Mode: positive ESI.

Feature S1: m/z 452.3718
85.0292   100 (C4H5O2+)
452.3741   79 (C27H50NO4+ (precursor))
89.0604   38
117.0554   22 (C5H9O3+)
59.0614   17
60.0816   14 (C3H10N+)
239.1495   13
133.0862   13
155.0706   13 (C8H11O3+)
229.0026   12
83.0861   12 (C6H11+)
69.0706   11 (C5H9+)
102.1282   11 (C6H16N+)
145.1228   11 (C8H17O2+)
57.0707   11 (C4H9+)
73.0290   10 (C3H5O2+)
91.9284   10
435.1683   10
267.1442   9
317.1966   9
71.0863   9 (C5H11+)
435.3723   9
183.0421   8
91.9345   5
163.1334   4 (C8H19O3+)
85.1017   4 (C6H13+)
59.0498   4
407.3355   4
ID: Ion formula C27H50NO4+; adduct and structure open. Class: Fatty Acyls. Observed at 257 s.

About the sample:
Sample origin: Homo sapiens
Acquired on: Q-Exactive
Preparation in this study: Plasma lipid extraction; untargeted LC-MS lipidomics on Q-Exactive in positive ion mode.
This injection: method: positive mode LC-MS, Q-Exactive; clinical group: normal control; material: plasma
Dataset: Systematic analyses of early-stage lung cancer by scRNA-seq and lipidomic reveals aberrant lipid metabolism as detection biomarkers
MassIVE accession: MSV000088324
